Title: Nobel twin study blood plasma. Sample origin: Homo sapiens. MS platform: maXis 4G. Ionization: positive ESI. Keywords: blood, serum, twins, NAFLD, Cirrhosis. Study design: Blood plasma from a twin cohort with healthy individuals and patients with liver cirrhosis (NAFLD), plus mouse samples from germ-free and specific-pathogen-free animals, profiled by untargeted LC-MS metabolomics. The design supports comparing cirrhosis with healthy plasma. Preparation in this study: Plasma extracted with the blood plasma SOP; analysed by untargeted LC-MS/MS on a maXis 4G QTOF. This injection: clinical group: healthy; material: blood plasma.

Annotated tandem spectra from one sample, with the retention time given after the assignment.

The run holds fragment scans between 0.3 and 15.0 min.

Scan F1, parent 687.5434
- 184.0735:999 = C5H15NO4P+
- 687.5473:239 = C38H76N2O6P+ precursor
- 643.5935:78
- 641.1525:50
- 685.4571:49
- 185.0761:48
- 353.2856:48 = C25H37O+
- 654.1977:48
- 166.0649:47 = C12H8N+
- 359.0270:46
- 299.1433:42
- 401.1830:40
Scan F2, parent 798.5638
- 184.0736:999 = C5H15NO4P+
- 780.5583:194 = C44H79NO8P+ (loss of H2O)
- 781.5563:152
- 305.9796:91
- 782.5613:62
- 125.0008:60 = C2H6O4P+
- 86.0973:51 = C5H12N+
- 796.5518:44
Scan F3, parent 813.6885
- 184.0742:999 = C5H15NO4P+
- 813.6894:123 = C47H94N2O6P+ precursor
- 185.0763:106
- 125.0004:66 = C2H6O4P+
Scan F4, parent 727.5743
- 184.0753:999
- 685.4342:453
- 727.5753:211 = C41H80N2O6P+ precursor
- 686.4376:195
- 125.0000:91 = C2H6O4P+
- 383.1448:79
- 687.4476:79
- 495.2699:72
- 664.4560:66
- 665.4622:50
- 185.0763:46
- 496.2839:43
- 328.0846:43
Scan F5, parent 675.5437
- 184.0743:999 = C5H15NO4P+
- 675.5456:152 = C37H76N2O6P+ precursor
- 185.0776:89
- 125.0012:47 = C2H6O4P+
Scan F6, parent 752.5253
- 184.0737:999 = C5H15NO4P+
- 752.5170:172 = C42H75NO8P+ precursor
- 708.0049:90
- 124.9982:69
- 359.9686:65
- 86.0959:55 = C5H12N+
- 265.9818:47
- 473.1101:47
- 750.5054:46
- 647.4589:42
- 490.2109:41
- 208.0755:40 = C14H10NO+
- 213.1682:40
Scan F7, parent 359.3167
- 341.3077:999 = C21H41O3+ (loss of H2O)
- 267.2706:757 = C18H35O+ (loss of C3H8O3)
- 95.0855:205 = C7H11+
- 342.3087:192
- 109.1022:151 = C8H13+
- 249.2591:121 = C18H33+
- 268.2729:121
- 85.1018:112 = C6H13+
- 97.1019:109 = C7H13+
- 81.0710:107 = C6H9+
- 83.0865:105 = C6H11+
- 123.1188:80
- 285.2785:77 = C18H37O2+ (loss of C3H6O2)
- 111.1174:71 = C8H15+
- 303.2911:46
- 153.1634:42
Scan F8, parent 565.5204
- 265.2538:999 = C18H33O+
- 283.2659:427 = C18H35O2+
- 149.1333:176 = C11H17+
- 529.4979:169 = C36H65O2+ (loss of 2 H2O)
- 247.2430:152 = C18H31+
- 83.0870:142
- 97.1020:140 = C7H13+
- 135.1179:129 = C10H15+
- 266.2545:123
- 81.0697:110 = C6H9+
- 284.2696:108
- 547.5070:101
- 213.1859:92 = C13H25O2+
- 143.1095:83
- 177.1658:83
- 563.4284:83
- 139.1128:81 = C9H15O+
- 121.0999:80
- 153.1287:75 = C10H17O+
- 109.1027:67
- 107.0867:65 = C8H11+
- 99.1203:63
- 171.1392:60 = C10H19O2+
- 199.1732:51
- 248.2450:50
- 562.4156:50
- 530.5076:47
- 227.2024:46 = C14H27O2+
- 126.0988:44
- 167.1416:43
- 529.4329:42
- 440.1153:42
- 195.1776:41
- 185.1552:40 = C11H21O2+
- 191.1782:40

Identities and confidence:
F1 (687.5434): sphingomyelin; SM 33:2;O2; C38H75N2O6P; [M+H]+. Retention time: 11.3 min.
F2 (798.5638): Lipid PC 36:4;O (C44H80NO9P, [M+H]+); chains and positions are not fixed. Retention time: 11.5 min.
F3 (813.6885): Lipid: SM 42:2;O2 (C47H93N2O6P, [M+H]+). Only the total of carbons and double bonds is known. Retention time: 11.0 min.
F4 (727.5743): Level 3: SM 36:3;O2 | C41H79N2O6P | [M+H]+. Sum composition; the individual chains are not resolved. Retention time: 12.1 min.
F5 (675.5437): SM 32:1;O2, C37H75N2O6P, [M+H]+; sphingomyelin by its class-specific fragments. Only the total of carbons and double bonds is known. Retention time: 12.1 min.
F6 (752.5253): PC 34:5, C42H74NO8P, [M+H]+; phosphatidylcholine by its class-specific fragments. Only the total of carbons and double bonds is known. Retention time: 12.1 min.
F7 (359.3167): C21H42O4, [M+H]+: MG 18:0 or an isomer (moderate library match). Retention time: 10.8 min.
F8 (565.5204): Ion formula C36H69O4+; adduct and structure open. Retention time: 10.7 min.
